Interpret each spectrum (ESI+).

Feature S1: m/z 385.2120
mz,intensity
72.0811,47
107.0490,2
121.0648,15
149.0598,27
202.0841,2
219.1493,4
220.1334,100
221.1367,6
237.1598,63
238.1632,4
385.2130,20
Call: Ion formula C22H29N2O4+; adduct and structure open. Estimated probability 0.98. Eluted at 210 s.
Peaks: m/z 385.2130 precursor; m/z 237.1598 C13H21N2O2+; m/z 220.1334 C13H18NO2+; m/z 219.1493 C13H19N2O+; m/z 149.0598 C9H9O2+; m/z 121.0648 C8H9O+; m/z 72.0811 C4H10N+

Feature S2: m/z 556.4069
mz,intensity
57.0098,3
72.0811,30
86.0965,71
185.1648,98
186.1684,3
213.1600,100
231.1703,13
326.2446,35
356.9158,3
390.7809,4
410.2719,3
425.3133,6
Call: Likely formula C28H53N5O6 ([M+H]+, ion C28H54N5O6+). Estimated probability 0.99. Eluted at 225 s.
Peaks: m/z 425.3133 C22H41N4O4+; m/z 326.2446 C17H32N3O3+; m/z 231.1703 C11H23N2O3+; m/z 213.1600 C11H21N2O2+; m/z 185.1648 C10H21N2O+; m/z 86.0965 C5H12N+; m/z 72.0811 C4H10N+

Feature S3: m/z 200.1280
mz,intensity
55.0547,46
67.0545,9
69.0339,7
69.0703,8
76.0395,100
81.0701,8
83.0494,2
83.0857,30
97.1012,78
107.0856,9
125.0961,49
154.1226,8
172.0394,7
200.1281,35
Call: Level 3: related to the [M+H-H2O]+ ion of 3-hydroxynonanoyl glycine, CCCCCCC(O)CC(=O)NCC(=O)O, with -CH2 (-14.0157 Da). Ion formula C10H18NO3+. The formula is firmer than the structure. Eluted at 213 s.
Peaks: m/z 200.1281 precursor; m/z 154.1226 C9H16NO+; m/z 125.0961 C8H13O+; m/z 107.0856 C8H11+; m/z 97.1012 C7H13+; m/z 83.0857 C6H11+; m/z 83.0494 C5H7O+; m/z 81.0701 C6H9+; m/z 76.0395 C2H6NO2+; m/z 69.0703 C5H9+; m/z 69.0339 C4H5O+; m/z 67.0545 C5H7+; m/z 55.0547 C4H7+

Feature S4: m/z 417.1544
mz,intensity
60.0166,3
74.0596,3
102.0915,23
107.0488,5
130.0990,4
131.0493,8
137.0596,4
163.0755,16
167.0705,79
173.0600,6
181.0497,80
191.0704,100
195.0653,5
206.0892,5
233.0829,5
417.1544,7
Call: Ion formula C22H25O8+; adduct and structure open. Likely class: Furanoid lignans. Estimated probability 1.00. Eluted at 242 s.
Peaks: m/z 417.1544 precursor; m/z 195.0653 C10H11O4+; m/z 191.0704 C11H11O3+; m/z 181.0497 C9H9O4+; m/z 173.0600 C11H9O2+; m/z 167.0705 C9H11O3+; m/z 163.0755 C10H11O2+; m/z 137.0596 C8H9O2+; m/z 131.0493 C9H7O+; m/z 107.0488 C7H7O+

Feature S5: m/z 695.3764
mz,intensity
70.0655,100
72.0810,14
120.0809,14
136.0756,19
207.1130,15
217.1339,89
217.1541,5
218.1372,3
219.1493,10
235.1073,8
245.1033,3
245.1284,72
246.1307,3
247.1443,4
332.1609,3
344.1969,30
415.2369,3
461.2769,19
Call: Likely formula C36H50N6O8 ([M+H]+, ion C36H51N6O8+). Likely class: Polypeptides. Estimated probability 0.99. Eluted at 214 s.
Peaks: m/z 461.2769 C24H37N4O5+; m/z 344.1969 C19H26N3O3+; m/z 245.1284 C14H17N2O2+; m/z 235.1073 C12H15N2O3+; m/z 219.1493 C13H19N2O+; m/z 217.1541 C10H21N2O3+; m/z 217.1339 C13H17N2O+; m/z 207.1130 C11H15N2O2+; m/z 136.0756 C8H10NO+; m/z 120.0809 C8H10N+; m/z 72.0810 C4H10N+; m/z 70.0655 C4H8N+
Chance of each structure for C36H50N6O8 [M+H]+: CC(NC(=O)C(N)Cc1ccc(O)cc1)C(=O)N1CCCC1C(=O)NC(Cc1ccccc1)C(=O)NC(C(=O)NC(C(=O)O)C(C)C)C(C)C (in silico): 23%; other: 77%

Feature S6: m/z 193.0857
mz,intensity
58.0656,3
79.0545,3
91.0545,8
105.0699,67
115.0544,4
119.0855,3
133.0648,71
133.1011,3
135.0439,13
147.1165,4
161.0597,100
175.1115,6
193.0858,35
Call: Level 2: Sinapyl alcohol | C11H14O4 | [M+H-H2O]+ | COc1cc(C=CCO)cc(OC)c1O. Eluted at 203 s.
Peaks: m/z 193.0858 precursor; m/z 161.0597 C10H9O2+; m/z 135.0439 C8H7O2+; m/z 133.0648 C9H9O+; m/z 119.0855 C9H11+; m/z 115.0544 C9H7+; m/z 105.0699 C8H9+; m/z 91.0545 C7H7+ benzyl/tropylium; m/z 79.0545 C6H7+

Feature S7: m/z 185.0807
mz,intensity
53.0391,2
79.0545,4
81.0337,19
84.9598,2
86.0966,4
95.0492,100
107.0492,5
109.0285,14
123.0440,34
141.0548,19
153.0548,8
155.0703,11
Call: Ion formula C9H13O4+; adduct and structure open. Estimated probability 0.98. Eluted at 206 s.
Peaks: m/z 155.0703 C8H11O3+; m/z 153.0548 C8H9O3+; m/z 141.0548 C7H9O3+; m/z 123.0440 C7H7O2+; m/z 109.0285 C6H5O2+; m/z 107.0492 C7H7O+; m/z 95.0492 C6H7O+; m/z 81.0337 C5H5O+; m/z 79.0545 C6H7+

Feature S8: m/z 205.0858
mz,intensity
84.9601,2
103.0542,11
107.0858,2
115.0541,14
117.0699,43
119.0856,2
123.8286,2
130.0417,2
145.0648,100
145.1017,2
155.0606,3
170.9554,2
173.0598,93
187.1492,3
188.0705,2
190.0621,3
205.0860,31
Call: Level 3: related to the [M+H-H2O]+ ion of Sinapyl alcohol, COc1cc(C=CCO)cc(OC)c1O, with +C (+12.0000 Da). That gives C12H13O3+. The scaffold is a hypothesis. Eluted at 231 s.
Peaks: m/z 205.0860 precursor; m/z 173.0598 C11H9O2+; m/z 145.0648 C10H9O+; m/z 117.0699 C9H9+; m/z 115.0541 C9H7+; m/z 103.0542 C8H7+

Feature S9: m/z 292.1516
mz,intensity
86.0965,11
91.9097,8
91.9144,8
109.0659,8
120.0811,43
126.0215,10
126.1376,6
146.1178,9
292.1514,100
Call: Ion formula C14H23NNaO4+; adduct and structure open. Likely class: Carboxylic acids and derivatives. This ion alone may not settle the call. Estimated probability 0.98. Eluted at 199 s.
Peaks: m/z 292.1514 precursor; m/z 146.1178 C7H16NO2+; m/z 120.0811 C8H10N+; m/z 86.0965 C5H12N+

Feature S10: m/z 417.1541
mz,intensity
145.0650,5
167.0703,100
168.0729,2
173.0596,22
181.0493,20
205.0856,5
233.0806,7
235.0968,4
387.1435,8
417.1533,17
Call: Ion formula C22H25O8+; adduct and structure open. Likely class: Furanoid lignans. Estimated probability 0.99. Eluted at 201 s.
Peaks: m/z 417.1533 precursor; m/z 387.1435 C21H23O7+; m/z 233.0806 C13H13O4+; m/z 205.0856 C12H13O3+; m/z 181.0493 C9H9O4+; m/z 173.0596 C11H9O2+; m/z 167.0703 C9H11O3+; m/z 145.0650 C10H9O+

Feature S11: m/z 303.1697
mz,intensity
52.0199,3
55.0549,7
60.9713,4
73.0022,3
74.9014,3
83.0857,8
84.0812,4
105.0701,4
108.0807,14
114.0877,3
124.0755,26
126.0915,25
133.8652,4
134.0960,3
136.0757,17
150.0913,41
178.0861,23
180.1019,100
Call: Ion formula C17H23N2O3+; adduct and structure open. Estimated probability 0.98. Eluted at 220 s.
Peaks: m/z 180.1019 C10H14NO2+; m/z 178.0861 C10H12NO2+; m/z 150.0913 C9H12NO+; m/z 136.0757 C8H10NO+; m/z 126.0915 C7H12NO+; m/z 124.0755 C7H10NO+; m/z 108.0807 C7H10N+; m/z 105.0701 C8H9+; m/z 83.0857 C6H11+; m/z 55.0549 C4H7+

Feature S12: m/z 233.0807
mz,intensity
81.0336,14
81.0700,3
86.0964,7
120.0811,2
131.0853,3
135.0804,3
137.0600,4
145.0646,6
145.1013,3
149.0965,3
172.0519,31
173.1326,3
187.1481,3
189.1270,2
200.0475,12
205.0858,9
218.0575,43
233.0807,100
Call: Formula only (level 4): ion C13H13O4+; adduct uncertain. Eluted at 203 s.
Peaks: m/z 233.0807 precursor; m/z 218.0575 C12H10O4+•; m/z 205.0858 C12H13O3+; m/z 200.0475 C12H8O3+•; m/z 172.0519 C11H8O2+•; m/z 149.0965 C10H13O+; m/z 145.1013 C11H13+; m/z 145.0646 C10H9O+; m/z 137.0600 C8H9O2+; m/z 135.0804 C9H11O+; m/z 131.0853 C10H11+; m/z 81.0700 C6H9+; m/z 81.0336 C5H5O+

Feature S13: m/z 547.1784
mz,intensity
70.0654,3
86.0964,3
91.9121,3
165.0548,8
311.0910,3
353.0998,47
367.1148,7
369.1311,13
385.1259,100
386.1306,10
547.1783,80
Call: Likely formula C25H32O12 ([M+Na]+, ion C25H32NaO12+). Estimated probability 0.97. Eluted at 214 s.
Peaks: m/z 547.1783 precursor; m/z 385.1259 C19H22NaO7+; m/z 369.1311 C19H22NaO6+; m/z 367.1148 C19H20NaO6+; m/z 353.0998 C18H18NaO6+; m/z 165.0548 C9H9O3+
Chance of each structure for C25H32O12 [M+Na]+: Ligstroside, CC=C1C(OC2OC(CO)C(O)C(O)C2O)OC=C(C(=O)OC)C1CC(=O)OCCc1ccc(O)cc1: 50%; CC=C1C(OC2OC(CO)C(O)C(O)C2O)OC=C(C(=O)OC)C1CC(=O)Oc1ccccc1CCO: 4%; other: 46%

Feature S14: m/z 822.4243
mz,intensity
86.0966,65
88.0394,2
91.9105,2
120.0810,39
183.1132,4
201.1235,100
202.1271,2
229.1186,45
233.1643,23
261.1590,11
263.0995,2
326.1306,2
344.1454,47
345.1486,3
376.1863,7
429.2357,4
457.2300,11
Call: Likely formula C38H59N7O13 ([M+H]+, ion C38H60N7O13+). Likely class: Polypeptides. Estimated probability 0.95. Eluted at 227 s.
Peaks: m/z 376.1863 C19H26N3O5+; m/z 261.1590 C15H21N2O2+; m/z 233.1643 C14H21N2O+; m/z 201.1235 C9H17N2O3+; m/z 120.0810 C8H10N+; m/z 86.0966 C5H12N+

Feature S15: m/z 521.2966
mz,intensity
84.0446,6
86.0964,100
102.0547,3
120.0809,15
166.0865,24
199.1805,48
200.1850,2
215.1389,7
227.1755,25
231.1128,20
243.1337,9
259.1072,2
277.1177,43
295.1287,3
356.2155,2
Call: Ion formula C26H41N4O7+; adduct and structure open. Estimated probability 1.00. Eluted at 203 s.
Peaks: m/z 277.1177 C14H17N2O4+; m/z 243.1337 C11H19N2O4+; m/z 231.1128 C13H15N2O2+; m/z 227.1755 C12H23N2O2+; m/z 215.1389 C10H19N2O3+; m/z 199.1805 C11H23N2O+; m/z 166.0865 C9H12NO2+; m/z 120.0809 C8H10N+; m/z 86.0964 C5H12N+; m/z 84.0446 C4H6NO+

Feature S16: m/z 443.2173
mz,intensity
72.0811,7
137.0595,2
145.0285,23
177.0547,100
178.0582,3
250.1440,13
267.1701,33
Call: Ion formula C24H31N2O6+; adduct and structure open. Likely class: Cinnamic acids and derivatives. Estimated probability 0.95. Eluted at 215 s.
Peaks: m/z 267.1701 C14H23N2O3+; m/z 250.1440 C14H20NO3+; m/z 177.0547 C10H9O3+; m/z 145.0285 C9H5O2+; m/z 72.0811 C4H10N+

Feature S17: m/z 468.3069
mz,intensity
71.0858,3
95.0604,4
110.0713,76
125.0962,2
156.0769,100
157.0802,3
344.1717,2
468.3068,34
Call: Ion formula C24H42N3O6+; adduct and structure open. Likely class: Carboxylic acids and derivatives. Estimated probability 1.00. Eluted at 214 s.
Peaks: m/z 468.3068 precursor; m/z 156.0769 C6H10N3O2+; m/z 110.0713 C5H8N3+

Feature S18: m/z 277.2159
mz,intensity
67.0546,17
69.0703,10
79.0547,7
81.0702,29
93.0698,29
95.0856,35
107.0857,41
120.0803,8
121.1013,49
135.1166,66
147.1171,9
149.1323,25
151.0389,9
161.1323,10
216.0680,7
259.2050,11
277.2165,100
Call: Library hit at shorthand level: FA 18:4 | C18H28O2 | [M+H]+. Double-bond position and branching are not determined. Eluted at 209 s.
Peaks: m/z 277.2165 precursor; m/z 149.1323 C11H17+; m/z 147.1171 C11H15+; m/z 135.1166 C10H15+; m/z 121.1013 C9H13+; m/z 107.0857 C8H11+; m/z 95.0856 C7H11+; m/z 93.0698 C7H9+; m/z 81.0702 C6H9+; m/z 79.0547 C6H7+; m/z 69.0703 C5H9+; m/z 67.0546 C5H7+

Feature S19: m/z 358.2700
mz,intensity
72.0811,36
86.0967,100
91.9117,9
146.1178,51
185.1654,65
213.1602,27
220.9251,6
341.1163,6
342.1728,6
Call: Likely formula C18H35N3O4 ([M+H]+, ion C18H36N3O4+). Likely class: Polypeptides. Estimated probability 0.99. Eluted at 217 s.
Peaks: m/z 213.1602 C11H21N2O2+; m/z 185.1654 C10H21N2O+; m/z 146.1178 C7H16NO2+; m/z 86.0967 C5H12N+; m/z 72.0811 C4H10N+

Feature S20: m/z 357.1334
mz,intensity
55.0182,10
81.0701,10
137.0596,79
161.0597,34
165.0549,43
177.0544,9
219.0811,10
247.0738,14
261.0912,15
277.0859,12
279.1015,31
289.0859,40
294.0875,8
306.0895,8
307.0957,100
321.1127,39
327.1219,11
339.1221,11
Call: Ion formula C20H21O6+; adduct and structure open. Estimated probability 1.00. Eluted at 238 s.
Peaks: m/z 339.1221 C20H19O5+; m/z 327.1219 C19H19O5+; m/z 321.1127 C20H17O4+; m/z 307.0957 C19H15O4+; m/z 289.0859 C19H13O3+; m/z 279.1015 C18H15O3+; m/z 277.0859 C18H13O3+; m/z 261.0912 C18H13O2+; m/z 219.0811 C16H11O+; m/z 177.0544 C10H9O3+; m/z 165.0549 C9H9O3+; m/z 161.0597 C10H9O2+; m/z 137.0596 C8H9O2+; m/z 81.0701 C6H9+; m/z 55.0182 C3H3O+

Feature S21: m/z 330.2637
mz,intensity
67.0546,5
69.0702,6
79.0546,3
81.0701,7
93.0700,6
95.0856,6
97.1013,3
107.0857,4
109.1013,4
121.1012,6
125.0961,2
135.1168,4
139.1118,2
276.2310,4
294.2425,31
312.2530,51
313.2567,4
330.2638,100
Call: Likely formula C18H35NO4 ([M+H]+, ion C18H36NO4+). Estimated probability 0.81. Eluted at 212 s.
Peaks: m/z 330.2638 precursor; m/z 312.2530 C18H34NO3+; m/z 294.2425 C18H32NO2+; m/z 276.2310 C18H30NO+; m/z 139.1118 C9H15O+; m/z 135.1168 C10H15+; m/z 125.0961 C8H13O+; m/z 121.1012 C9H13+; m/z 109.1013 C8H13+; m/z 107.0857 C8H11+; m/z 97.1013 C7H13+; m/z 95.0856 C7H11+; m/z 93.0700 C7H9+; m/z 81.0701 C6H9+; m/z 79.0546 C6H7+; m/z 69.0702 C5H9+; m/z 67.0546 C5H7+

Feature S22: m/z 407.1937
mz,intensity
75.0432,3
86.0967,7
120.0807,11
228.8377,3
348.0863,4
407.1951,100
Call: Likely formula C22H28N2O4 ([M+Na]+, ion C22H28N2NaO4+). This ion alone may not settle the call. Estimated probability 0.91. Eluted at 204 s.
Peaks: m/z 407.1951 precursor; m/z 120.0807 C8H10N+; m/z 86.0967 C5H12N+; m/z 75.0432 C3H7O2+

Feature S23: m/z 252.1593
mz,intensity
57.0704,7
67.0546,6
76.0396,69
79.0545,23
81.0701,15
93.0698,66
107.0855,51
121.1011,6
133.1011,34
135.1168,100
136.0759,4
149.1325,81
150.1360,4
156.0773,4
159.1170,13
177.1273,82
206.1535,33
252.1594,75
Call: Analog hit: *N=CC(=O)O with * = one 8:1 acyl chain | [M+H]+ | delta +54.0470 | +C4H6. Ion C14H22NO3+, neutral C14H21NO3. The link is tentative. Eluted at 199 s.
Peaks: m/z 252.1594 precursor; m/z 206.1535 C13H20NO+; m/z 177.1273 C12H17O+; m/z 159.1170 C12H15+; m/z 149.1325 C11H17+; m/z 135.1168 C10H15+; m/z 133.1011 C10H13+; m/z 121.1011 C9H13+; m/z 107.0855 C8H11+; m/z 93.0698 C7H9+; m/z 81.0701 C6H9+; m/z 79.0545 C6H7+; m/z 76.0396 C2H6NO2+; m/z 67.0546 C5H7+

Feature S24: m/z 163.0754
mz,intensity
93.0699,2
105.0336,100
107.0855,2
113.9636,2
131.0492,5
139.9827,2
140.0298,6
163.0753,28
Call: Ion formula C10H11O2+; adduct and structure open. Estimated probability 0.94. Eluted at 250 s.
Peaks: m/z 163.0753 precursor; m/z 131.0492 C9H7O+; m/z 105.0336 C7H5O+
Chance of each structure: 3-hydroxypropyl benzoate, O=C(OCCCO)c1ccccc1 as [M+H-H2O]+: 5%; Benzoylacetone, CC(=O)CC(=O)c1ccccc1 as [M+H]+: 5%; Allyl benzoate, C=CCOC(=O)c1ccccc1 as [M+H]+: 4%; other: 86%

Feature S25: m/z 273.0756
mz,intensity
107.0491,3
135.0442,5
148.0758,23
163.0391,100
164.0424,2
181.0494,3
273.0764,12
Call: Ion formula C15H13O5+; adduct and structure open. Estimated probability 1.00. Eluted at 211 s.
Peaks: m/z 273.0764 precursor; m/z 163.0391 C9H7O3+; m/z 135.0442 C8H7O2+

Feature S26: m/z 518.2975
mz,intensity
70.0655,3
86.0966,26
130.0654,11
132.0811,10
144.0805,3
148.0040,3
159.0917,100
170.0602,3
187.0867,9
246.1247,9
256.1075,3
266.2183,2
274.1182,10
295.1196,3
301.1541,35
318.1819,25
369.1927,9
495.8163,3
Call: Likely formula C26H39N5O6 ([M+H]+, ion C26H40N5O6+). Likely class: Polypeptides. Estimated probability 0.99. Eluted at 213 s.
Peaks: m/z 369.1927 C20H25N4O3+; m/z 318.1819 C17H24N3O3+; m/z 301.1541 C17H21N2O3+; m/z 274.1182 C14H16N3O3+; m/z 187.0867 C11H11N2O+; m/z 159.0917 C10H11N2+; m/z 132.0811 C9H10N+; m/z 130.0654 C9H8N+; m/z 86.0966 C5H12N+

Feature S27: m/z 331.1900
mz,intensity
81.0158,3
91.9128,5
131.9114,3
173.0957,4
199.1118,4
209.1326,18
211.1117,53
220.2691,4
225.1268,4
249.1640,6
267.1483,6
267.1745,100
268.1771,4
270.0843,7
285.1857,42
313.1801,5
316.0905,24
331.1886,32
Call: Likely formula C20H26O4 ([M+H]+, ion C20H27O4+). Estimated probability 0.84. Eluted at 230 s.
Peaks: m/z 331.1886 precursor; m/z 313.1801 C20H25O3+; m/z 285.1857 C19H25O2+; m/z 267.1745 C19H23O+; m/z 249.1640 C19H21+; m/z 211.1117 C15H15O+; m/z 209.1326 C16H17+; m/z 199.1118 C14H15O+; m/z 173.0957 C12H13O+

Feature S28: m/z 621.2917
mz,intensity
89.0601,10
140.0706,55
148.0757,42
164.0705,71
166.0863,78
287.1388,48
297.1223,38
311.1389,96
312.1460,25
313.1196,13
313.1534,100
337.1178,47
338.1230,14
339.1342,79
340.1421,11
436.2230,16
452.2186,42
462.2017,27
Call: Likely formula C33H40N4O8 ([M+H]+, ion C33H41N4O8+). Estimated probability 0.95. Eluted at 224 s.
Peaks: m/z 462.2017 C26H28N3O5+; m/z 452.2186 C25H30N3O5+; m/z 436.2230 C25H30N3O4+; m/z 340.1421 C19H20N2O4+•; m/z 339.1342 C19H19N2O4+; m/z 337.1178 C19H17N2O4+; m/z 313.1534 C18H21N2O3+; m/z 313.1196 C17H17N2O4+; m/z 312.1460 C18H20N2O3+•; m/z 311.1389 C18H19N2O3+; m/z 297.1223 C17H17N2O3+; m/z 287.1388 C16H19N2O3+; m/z 166.0863 C9H12NO2+; m/z 164.0705 C9H10NO2+; m/z 148.0757 C9H10NO+; m/z 140.0706 C7H10NO2+

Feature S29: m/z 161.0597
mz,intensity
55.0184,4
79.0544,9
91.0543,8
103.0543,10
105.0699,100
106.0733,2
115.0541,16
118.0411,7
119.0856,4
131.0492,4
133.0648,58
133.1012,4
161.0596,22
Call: Ion formula C10H9O2+; adduct and structure open. May be an in-source fragment. Estimated probability 1.00. Eluted at 203 s.
Peaks: m/z 161.0596 precursor; m/z 133.0648 C9H9O+; m/z 115.0541 C9H7+; m/z 105.0699 C8H9+; m/z 103.0543 C8H7+; m/z 91.0543 C7H7+; m/z 79.0544 C6H7+

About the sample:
Source: Mus musculus
Instrument: Q Exactive
Study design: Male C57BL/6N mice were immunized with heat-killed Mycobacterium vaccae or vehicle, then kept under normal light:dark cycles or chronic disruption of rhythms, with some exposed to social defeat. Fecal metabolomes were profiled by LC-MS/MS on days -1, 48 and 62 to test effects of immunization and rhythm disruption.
Sample: social defeat: SHC; setting: chronic disruption of rhythms; treatment: heat-killed Mycobacterium vaccae immunization (vs vehicle); time: day 62; material: feces; latitude and longitude as deposited: 40.10 N, 107.25 W; method: C18 reverse phase, positive mode, Q Exactive; strain: C57BL/6N
Dataset: ONR Primary - Stool
Accession: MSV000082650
